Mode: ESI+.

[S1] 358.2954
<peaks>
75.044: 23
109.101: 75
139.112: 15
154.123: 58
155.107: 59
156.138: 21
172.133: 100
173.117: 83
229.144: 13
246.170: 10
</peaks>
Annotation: The ion is C20H40NO4+. Estimated probability 0.93. Observed at 10.6 min.
Peak assignments: 246.170 C12H24NO4+; 229.144 C12H21O4+; 173.117 C9H17O3+; 172.133 C9H18NO2+; 156.138 C9H18NO+; 155.107 C9H15O2+; 154.123 C9H16NO+; 139.112 C9H15O+; 109.101 C8H13+; 75.044 C3H7O2+

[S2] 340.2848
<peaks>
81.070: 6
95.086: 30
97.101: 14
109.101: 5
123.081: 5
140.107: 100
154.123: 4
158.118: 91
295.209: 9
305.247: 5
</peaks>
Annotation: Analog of GABA-C12:0 (CCCCCCCCCCCC(=O)NCCCC(=O)O); mass difference +54.0470, +C4H6. Ion C20H38NO3+, neutral C20H37NO3. The scaffold is a hypothesis. Observed at 10.6 min.
Peak assignments: 158.118 C8H16NO2+; 140.107 C8H14NO+; 123.081 C8H11O+; 109.101 C8H13+; 97.101 C7H13+; 95.086 C7H11+; 81.070 C6H9+

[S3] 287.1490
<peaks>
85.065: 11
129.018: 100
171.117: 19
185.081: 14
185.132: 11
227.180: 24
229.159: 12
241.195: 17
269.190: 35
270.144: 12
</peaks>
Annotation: The ion is C14H23O6+. This ion alone may not settle the call. Estimated probability 0.98. Observed at 10.6 min.
Peak assignments: 185.081 C9H13O4+; 171.117 C13H15+; 129.018 C5H5O4+; 85.065 C5H9O+

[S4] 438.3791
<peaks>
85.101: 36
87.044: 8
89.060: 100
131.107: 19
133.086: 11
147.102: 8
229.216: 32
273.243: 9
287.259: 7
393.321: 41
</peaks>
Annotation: C23H52NO6+; most likely C23H48O6 as [M+NH4]+. No structure assigned. Likely class: Organooxygen compounds. Estimated probability 0.97. Observed at 10.6 min.
Peak assignments: 393.321 C21H45O6+; 229.216 C14H29O2+; 147.102 C7H15O3+; 131.107 C7H15O2+; 87.044 C4H7O2+; 85.101 C6H13+

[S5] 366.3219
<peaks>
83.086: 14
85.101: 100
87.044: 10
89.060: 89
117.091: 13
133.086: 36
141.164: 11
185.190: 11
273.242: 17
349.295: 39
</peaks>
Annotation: C19H44NO5+; most likely C19H40O5 as [M+NH4]+. No structure assigned. Estimated probability 0.99. Observed at 10.6 min.
Peak assignments: 349.295 C19H41O5+; 273.242 C16H33O3+; 185.190 C12H25O+; 141.164 C10H21+; 117.091 C6H13O2+; 87.044 C4H7O2+; 85.101 C6H13+; 83.086 C6H11+

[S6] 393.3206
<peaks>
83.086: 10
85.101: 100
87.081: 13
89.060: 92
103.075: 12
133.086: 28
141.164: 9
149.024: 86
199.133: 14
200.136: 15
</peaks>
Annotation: C21H45O6+; most likely C21H44O6 as [M+H]+. No structure assigned. Likely class: Organooxygen compounds. Estimated probability 0.96. Observed at 10.7 min.
Peak assignments: 199.133 C11H19O3+; 141.164 C10H21+; 103.075 C5H11O2+; 87.081 C5H11O+; 85.101 C6H13+; 83.086 C6H11+

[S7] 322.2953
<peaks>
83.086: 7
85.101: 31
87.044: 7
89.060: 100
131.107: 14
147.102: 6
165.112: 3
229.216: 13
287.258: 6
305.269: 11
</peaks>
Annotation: C17H40NO4+; most likely C17H36O4 as [M+NH4]+. No structure assigned. Likely class: Organooxygen compounds. Estimated probability 0.99. Observed at 10.7 min.
Possible structures for C17H36O4 [M+NH4]+ (probability): 0.16 CCCCCCCCCCOCCOCCOCC(C)O (in silico); 0.84 something else
Peak assignments: 305.269 C17H37O4+; 287.258 C17H35O3+; 229.216 C14H29O2+; 147.102 C7H15O3+; 131.107 C7H15O2+; 87.044 C4H7O2+; 85.101 C6H13+; 83.086 C6H11+

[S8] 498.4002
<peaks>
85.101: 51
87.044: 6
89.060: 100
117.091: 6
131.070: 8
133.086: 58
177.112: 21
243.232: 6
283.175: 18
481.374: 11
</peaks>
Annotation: C25H56NO8+; most likely C25H52O8 as [M+NH4]+. No structure assigned. Estimated probability 0.97. Observed at 10.7 min.
Possible structures for C25H52O8 [M+NH4]+ (probability): 0.53 CCCCCCCCCCCOCCOCCOCCOCCOCCOCCOCCO; 0.47 something else
Peak assignments: 481.374 C25H53O8+; 283.175 C12H27O7+; 243.232 C15H31O2+; 177.112 C8H17O4+; 133.086 C6H13O3+; 131.070 C6H11O3+; 117.091 C6H13O2+; 89.060 C4H9O2+; 87.044 C4H7O2+; 85.101 C6H13+

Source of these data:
Source given for the study: environmental samples
Instrument: Q Exactive
Study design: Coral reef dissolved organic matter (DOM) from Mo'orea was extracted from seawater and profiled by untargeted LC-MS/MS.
Setting: coral reef, Mo'orea
Method: Q Exactive LC-MS/MS, PPL extract
Material: seawater DOM (PPL extract)
Project: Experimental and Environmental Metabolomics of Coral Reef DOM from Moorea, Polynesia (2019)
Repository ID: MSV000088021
